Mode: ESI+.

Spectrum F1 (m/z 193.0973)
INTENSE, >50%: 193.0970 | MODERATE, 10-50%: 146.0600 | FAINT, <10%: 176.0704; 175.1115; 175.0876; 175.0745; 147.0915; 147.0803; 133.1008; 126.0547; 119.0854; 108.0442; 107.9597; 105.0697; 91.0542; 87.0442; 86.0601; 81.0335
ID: Ion formula C10H13N2O2+; adduct and structure open. Confidence 0.97. It comes off at 76 s.
Assigned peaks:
81.0335 = C5H5O+
86.0601 = C4H8NO+
87.0442 = C4H7O2+
91.0542 = C7H7+
105.0697 = C8H9+ loss of C2H4N2O2
108.0442 = C6H6NO+ loss of C4H7NO
119.0854 = C9H11+ loss of CH2N2O2
126.0547 = C6H8NO2+ loss of C4H5N
146.0600 = C9H8NO+ loss of CH5NO
147.0915 = C9H11N2+ loss of CH2O2
176.0704 = C10H10NO2+ loss of NH3
193.0970 = C10H13N2O2+ (precursor)

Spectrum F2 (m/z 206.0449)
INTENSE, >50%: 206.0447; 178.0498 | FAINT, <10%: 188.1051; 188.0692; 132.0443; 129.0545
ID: Ion C10H8NO4+, likely [M+H]+ of C10H7NO4; structure open. Confidence 0.98. It comes off at 158 s.
Assigned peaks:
132.0443 = C8H6NO+ loss of C2H2O3
178.0498 = C9H8NO3+ loss of CO
206.0447 = C10H8NO4+ (precursor)
Ranked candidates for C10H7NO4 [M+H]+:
xanthurenic acid, O=C(O)c1cc(O)c2cccc(O)c2n1: 26%
something else: 74%

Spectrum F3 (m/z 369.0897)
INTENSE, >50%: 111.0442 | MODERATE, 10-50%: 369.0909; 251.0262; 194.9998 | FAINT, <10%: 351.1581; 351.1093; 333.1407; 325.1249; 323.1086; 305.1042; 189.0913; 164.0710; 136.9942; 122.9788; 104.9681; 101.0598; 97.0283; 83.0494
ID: No confident match or formula. It comes off at 183 s.

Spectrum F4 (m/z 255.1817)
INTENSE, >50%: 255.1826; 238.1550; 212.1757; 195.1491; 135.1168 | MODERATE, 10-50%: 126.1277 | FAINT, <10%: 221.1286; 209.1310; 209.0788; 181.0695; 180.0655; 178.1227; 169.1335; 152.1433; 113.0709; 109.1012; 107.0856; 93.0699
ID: Ion C12H23N4O2+, likely [M+H]+ of C12H22N4O2; structure open. Confidence 0.90. It comes off at 187 s.
Assigned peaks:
93.0699 = C7H9+
107.0856 = C8H11+
109.1012 = C8H13+
113.0709 = C5H9N2O+
126.1277 = C8H16N+
135.1168 = C10H15+
152.1433 = C10H18N+
169.1335 = C9H17N2O+ loss of C3H6N2O
178.1227 = C11H16NO+ loss of CH7N3O
195.1491 = C11H19N2O+ loss of CH4N2O
212.1757 = C11H22N3O+ loss of HNCO
238.1550 = C12H20N3O2+ loss of NH3
255.1826 = C12H23N4O2+ (precursor)
Ranked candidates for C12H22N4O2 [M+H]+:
CC1(C)C2CCC1(C)C(NC(N)=O)C2NC(N)=O: 28%
CC1NC(=O)NC1CCCCC1NC(=O)NC1C (in silico): 4%
something else: 68%

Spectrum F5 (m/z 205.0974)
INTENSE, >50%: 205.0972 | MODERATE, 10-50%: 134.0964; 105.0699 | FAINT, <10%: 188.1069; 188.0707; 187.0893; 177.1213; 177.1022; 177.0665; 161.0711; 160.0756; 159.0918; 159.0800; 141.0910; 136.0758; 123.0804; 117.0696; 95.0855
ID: Ion formula C11H13N2O2+; adduct and structure open. Confidence 1.00. It comes off at 199 s.
Assigned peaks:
95.0855 = C7H11+
105.0699 = C8H9+
117.0696 = C9H9+ loss of C2H4N2O2
134.0964 = C9H12N+ loss of C2HNO2
136.0758 = C8H10NO+ loss of C3H3NO
159.0918 = C10H11N2+ loss of CH2O2
160.0756 = C10H10NO+ loss of CH3NO
161.0711 = C9H9N2O+ loss of C2H4O
177.0665 = C9H9N2O2+ loss of C2H4
177.1022 = C10H13N2O+ loss of CO
188.0707 = C11H10NO2+ loss of NH3
205.0972 = C11H13N2O2+ (precursor)

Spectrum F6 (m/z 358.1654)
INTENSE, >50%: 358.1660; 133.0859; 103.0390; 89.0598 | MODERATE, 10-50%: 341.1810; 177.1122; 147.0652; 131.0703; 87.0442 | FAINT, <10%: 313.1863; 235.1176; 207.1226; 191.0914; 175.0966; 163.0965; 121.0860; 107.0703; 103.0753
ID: Level 4: C20H24NO5+. It comes off at 203 s.
Assigned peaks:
87.0442 = C4H7O2+
103.0390 = C4H7O3+
103.0753 = C5H11O2+
107.0703 = C4H11O3+
131.0703 = C6H11O3+
147.0652 = C6H11O4+
163.0965 = C7H15O4+
175.0966 = C8H15O4+
191.0914 = C8H15O5+
358.1660 = C20H24NO5+ (precursor)

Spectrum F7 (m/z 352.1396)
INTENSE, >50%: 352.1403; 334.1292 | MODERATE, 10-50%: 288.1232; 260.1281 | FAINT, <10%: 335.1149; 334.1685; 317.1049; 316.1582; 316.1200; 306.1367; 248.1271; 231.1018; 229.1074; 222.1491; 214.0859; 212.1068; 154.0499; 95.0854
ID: Ion formula C17H22NO7+; adduct and structure open. Confidence 0.93. It comes off at 223 s.
Assigned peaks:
212.1068 = C14H14NO+
229.1074 = C11H17O5+
260.1281 = C15H18NO3+ loss of C2H4O4
288.1232 = C16H18NO4+ loss of CH2O2 + H2O
334.1292 = C17H20NO6+ loss of H2O
352.1403 = C17H22NO7+ (precursor)

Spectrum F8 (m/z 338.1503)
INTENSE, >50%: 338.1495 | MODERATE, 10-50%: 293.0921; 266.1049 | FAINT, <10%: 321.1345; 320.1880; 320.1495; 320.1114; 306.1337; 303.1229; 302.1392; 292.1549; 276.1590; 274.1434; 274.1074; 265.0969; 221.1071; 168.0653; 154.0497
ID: [M+H]+ of C19H19N3O3: Zolpidem carboxylic acid, Cc1ccc2nc(-c3ccc(C(=O)O)cc3)c(CC(=O)N(C)C)n2c1, or an isomer much like it. Likely class: Azoles. Confidence 0.90. It comes off at 250 s.
Assigned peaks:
154.0497 = C7H8NO3+
168.0653 = C8H10NO3+
221.1071 = C15H13N2+
265.0969 = C16H13N2O2+ loss of C3H7NO
266.1049 = C16H14N2O2+•
293.0921 = C17H13N2O3+ loss of C2H7N
338.1495 = C19H20N3O3+ (precursor)
Ranked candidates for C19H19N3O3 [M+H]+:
Zolpidem carboxylic acid, Cc1ccc2nc(-c3ccc(C(=O)O)cc3)c(CC(=O)N(C)C)n2c1: 18%
Cc1ccc(-c2nc3ccc(C(=O)O)cn3c2CC(=O)N(C)C)cc1: 15%
something else: 67%

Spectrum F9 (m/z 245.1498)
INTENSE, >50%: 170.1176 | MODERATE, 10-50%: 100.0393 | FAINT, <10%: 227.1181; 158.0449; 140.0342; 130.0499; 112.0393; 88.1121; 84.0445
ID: Ion C11H21N2O4+, likely [M+H]+ of C11H20N2O4; structure open. Likely class: Carboxylic acids and derivatives. Confidence 1.00. It comes off at 255 s.
Assigned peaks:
88.1121 = C5H14N+
100.0393 = C4H6NO2+
112.0393 = C5H6NO2+
158.0449 = C6H8NO4+ loss of C5H13N
170.1176 = C9H16NO2+ loss of C2H5NO2
Ranked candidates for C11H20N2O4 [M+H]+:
2-[[4-(3-methylbutylamino)-4-oxobutanoyl]amino]acetic acid, CC(C)CCNC(=O)CCC(=O)NCC(=O)O: 43%
2-[[4-oxo-4-(pentylamino)butanoyl]amino]acetic acid, CCCCCNC(=O)CCC(=O)NCC(=O)O: 32%
something else: 25%

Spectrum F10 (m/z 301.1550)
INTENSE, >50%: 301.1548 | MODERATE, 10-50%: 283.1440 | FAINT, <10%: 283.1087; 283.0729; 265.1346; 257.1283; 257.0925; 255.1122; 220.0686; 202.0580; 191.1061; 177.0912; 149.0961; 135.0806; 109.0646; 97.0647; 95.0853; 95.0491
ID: Ion formula C17H21N2O3+; adduct and structure open. Confidence 0.98. It comes off at 256 s.
Assigned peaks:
95.0491 = C6H7O+
95.0853 = C7H11+
97.0647 = C6H9O+
109.0646 = C7H9O+
177.0912 = C11H13O2+
191.1061 = C12H15O2+
255.1122 = C15H15N2O2+ loss of C2H6O
257.0925 = C14H13N2O3+ loss of C3H8
257.1283 = C15H17N2O2+ loss of C2H4O
283.1440 = C17H19N2O2+ loss of H2O
301.1548 = C17H21N2O3+ (precursor)

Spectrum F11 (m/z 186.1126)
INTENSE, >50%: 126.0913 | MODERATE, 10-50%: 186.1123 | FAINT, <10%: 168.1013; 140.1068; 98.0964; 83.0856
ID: Ion formula C9H16NO3+; adduct and structure open. Confidence 0.99. It comes off at 260 s.
Assigned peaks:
83.0856 = C6H11+
126.0913 = C7H12NO+ loss of C2H4O2
186.1123 = C9H16NO3+ (precursor)

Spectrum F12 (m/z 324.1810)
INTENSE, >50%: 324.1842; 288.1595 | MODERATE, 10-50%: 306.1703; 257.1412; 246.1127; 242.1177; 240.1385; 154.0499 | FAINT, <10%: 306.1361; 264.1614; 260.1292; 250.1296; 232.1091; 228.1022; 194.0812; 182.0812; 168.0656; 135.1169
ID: Not annotated. It comes off at 265 s.

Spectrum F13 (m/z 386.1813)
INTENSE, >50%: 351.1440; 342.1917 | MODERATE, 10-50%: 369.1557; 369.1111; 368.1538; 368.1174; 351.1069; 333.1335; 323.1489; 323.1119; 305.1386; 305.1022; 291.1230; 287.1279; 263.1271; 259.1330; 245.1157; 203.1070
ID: Ion formula C18H28NO8+; adduct and structure open. Confidence 1.00. It comes off at 267 s.
Assigned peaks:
203.1070 = C13H15O2+
259.1330 = C16H19O3+
263.1271 = C15H19O4+
287.1279 = C17H19O4+ loss of CH9NO4
291.1230 = C16H19O5+ loss of C2H9NO3
305.1022 = C16H17O6+ loss of C2H11NO2
305.1386 = C17H21O5+ loss of CH7NO3
323.1119 = C16H19O7+ loss of C2H9NO
323.1489 = C17H23O6+ loss of CH5NO2
333.1335 = C18H21O6+ loss of 2 H2O + NH3
342.1917 = C17H28NO6+ loss of CO2
351.1440 = C18H23O7+ loss of H2O + NH3

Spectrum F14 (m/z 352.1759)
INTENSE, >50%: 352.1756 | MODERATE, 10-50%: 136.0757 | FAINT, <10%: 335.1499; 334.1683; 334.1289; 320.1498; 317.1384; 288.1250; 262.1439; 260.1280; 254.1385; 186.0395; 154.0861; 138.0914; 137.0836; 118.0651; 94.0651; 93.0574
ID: Ion formula C18H26NO6+; adduct and structure open. Confidence 1.00. It comes off at 284 s.
Assigned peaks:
93.0574 = C6H7N+•
94.0651 = C6H8N+
118.0651 = C8H8N+
136.0757 = C8H10NO+
137.0836 = C8H11NO+•
138.0914 = C8H12NO+
154.0861 = C8H12NO2+
186.0395 = C7H8NO5+
254.1385 = C13H20NO4+ loss of C5H6O2
260.1280 = C15H18NO3+ loss of C3H8O3
262.1439 = C15H20NO3+ loss of C3H6O3
317.1384 = C18H21O5+ loss of H2O + NH3
320.1498 = C17H22NO5+ loss of CH4O
335.1499 = C18H23O6+ loss of NH3
352.1756 = C18H26NO6+ (precursor)

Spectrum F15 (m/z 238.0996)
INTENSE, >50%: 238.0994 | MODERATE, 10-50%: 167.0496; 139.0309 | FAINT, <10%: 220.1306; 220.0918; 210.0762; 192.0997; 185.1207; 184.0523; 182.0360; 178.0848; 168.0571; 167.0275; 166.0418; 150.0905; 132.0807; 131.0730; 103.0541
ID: Ion formula C13H17ClNO+; adduct and structure open. Likely class: Oxazinanes. Confidence 1.00. It comes off at 285 s.
Assigned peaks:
103.0541 = C8H7+
131.0730 = C9H9N+•
132.0807 = C9H10N+
139.0309 = C8H8Cl+ loss of C5H9NO
150.0905 = C9H12NO+ loss of C4H5Cl
166.0418 = C9H9ClN+ loss of C4H8O
167.0496 = C9H10ClN+•
168.0571 = C9H11ClN+ loss of C4H6O
182.0360 = C9H9ClNO+ loss of C4H8
184.0523 = C9H11ClNO+ loss of C4H6
238.0994 = C13H17ClNO+ (precursor)

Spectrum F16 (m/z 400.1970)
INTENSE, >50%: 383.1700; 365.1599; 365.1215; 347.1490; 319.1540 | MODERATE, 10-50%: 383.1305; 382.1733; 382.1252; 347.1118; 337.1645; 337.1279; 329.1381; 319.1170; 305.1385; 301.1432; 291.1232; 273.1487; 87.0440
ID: Ion C19H30NO8+, likely [M+NH4]+ of C19H26O8; structure open. Confidence 0.96. It comes off at 287 s.
Assigned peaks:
87.0440 = C4H7O2+
273.1487 = C17H21O3+
291.1232 = C16H19O5+
301.1432 = C18H21O4+ loss of CH9NO4
305.1385 = C17H21O5+ loss of C2H9NO3
319.1170 = C17H19O6+ loss of C2H11NO2
319.1540 = C18H23O5+ loss of CH7NO3
329.1381 = C19H21O5+ loss of H9NO3
337.1279 = C17H21O7+ loss of C2H9NO
337.1645 = C18H25O6+ loss of CH5NO2
347.1490 = C19H23O6+ loss of 2 H2O + NH3
365.1599 = C19H25O7+ loss of H2O + NH3
383.1700 = C19H27O8+ loss of NH3

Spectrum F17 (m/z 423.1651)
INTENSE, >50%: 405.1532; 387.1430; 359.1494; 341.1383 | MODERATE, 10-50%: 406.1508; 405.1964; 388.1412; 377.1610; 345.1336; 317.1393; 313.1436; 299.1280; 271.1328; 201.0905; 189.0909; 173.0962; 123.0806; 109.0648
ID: Ion C21H27O9+, likely [M+H]+ of C21H26O9; structure open. Likely class: Prenol lipids. Confidence 0.96. It comes off at 287 s.
Assigned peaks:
109.0648 = C7H9O+
173.0962 = C12H13O+
189.0909 = C12H13O2+
201.0905 = C13H13O2+
271.1328 = C17H19O3+
299.1280 = C18H19O4+
313.1436 = C19H21O4+
317.1393 = C18H21O5+
341.1383 = C20H21O5+ loss of CH6O4
345.1336 = C19H21O6+ loss of C2H6O3
359.1494 = C20H23O6+ loss of CH2O2 + H2O
387.1430 = C21H23O7+ loss of 2 H2O
405.1532 = C21H25O8+ loss of H2O

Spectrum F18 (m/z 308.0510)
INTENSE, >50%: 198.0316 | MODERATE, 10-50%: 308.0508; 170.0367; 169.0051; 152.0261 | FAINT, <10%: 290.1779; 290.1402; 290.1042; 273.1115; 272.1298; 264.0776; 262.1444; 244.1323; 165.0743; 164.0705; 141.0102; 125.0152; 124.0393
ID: [M+H]+ of C15H14ClNO2S. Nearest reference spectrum Clopidogrel carboxylic acid, O=C(O)C(c1ccccc1Cl)N1CCc2sccc2C1; the fit is partial, so an isomer is as likely. It comes off at 295 s.
Assigned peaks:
125.0152 = C7H6Cl+
141.0102 = C7H6ClO+
152.0261 = C8H7ClN+
169.0051 = C8H6ClO2+
170.0367 = C8H9ClNO+
198.0316 = C9H9ClNO2+
308.0508 = C15H15ClNO2S+ (precursor)

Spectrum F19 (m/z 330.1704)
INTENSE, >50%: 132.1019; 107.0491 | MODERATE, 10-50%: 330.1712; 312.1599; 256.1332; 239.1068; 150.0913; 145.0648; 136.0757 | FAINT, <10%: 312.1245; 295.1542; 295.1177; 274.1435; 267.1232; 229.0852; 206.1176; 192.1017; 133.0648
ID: Ion C19H24NO4+, likely [M+H]+ of C19H23NO4; structure open. Confidence 0.96. It comes off at 301 s.
Assigned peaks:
107.0491 = C7H7O+
132.1019 = C6H14NO2+
133.0648 = C9H9O+
136.0757 = C8H10NO+
145.0648 = C10H9O+
150.0913 = C9H12NO+
192.1017 = C11H14NO2+
206.1176 = C12H16NO2+
239.1068 = C16H15O2+ loss of C3H9NO2
256.1332 = C16H18NO2+ loss of C3H6O2
274.1435 = C16H20NO3+ loss of C3H4O
312.1599 = C19H22NO3+ loss of H2O
330.1712 = C19H24NO4+ (precursor)
Ranked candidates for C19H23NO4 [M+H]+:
CCC(=O)NC(Cc1ccc(O)cc1)C(O)Cc1ccc(O)cc1 (in silico): 10%
something else: 90%

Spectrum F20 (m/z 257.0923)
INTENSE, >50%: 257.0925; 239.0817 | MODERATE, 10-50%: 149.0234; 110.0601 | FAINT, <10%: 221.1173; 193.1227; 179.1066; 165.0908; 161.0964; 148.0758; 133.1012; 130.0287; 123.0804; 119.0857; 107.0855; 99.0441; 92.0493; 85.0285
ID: Ion C14H13N2O3+, likely [M+H]+ of C14H12N2O3; structure open. Confidence 0.99. It comes off at 302 s.
Assigned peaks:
110.0601 = C6H8NO+
149.0234 = C8H5O3+
239.0817 = C14H11N2O2+ loss of H2O
257.0925 = C14H13N2O3+ (precursor)

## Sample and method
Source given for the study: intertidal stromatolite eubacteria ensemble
MS platform: Q Exactive
Site: S5
Extract: methanol (100%)
Material: pool water (dissolved organic matter)
Method: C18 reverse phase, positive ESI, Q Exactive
Setting: stromatolite barrage pool
Study: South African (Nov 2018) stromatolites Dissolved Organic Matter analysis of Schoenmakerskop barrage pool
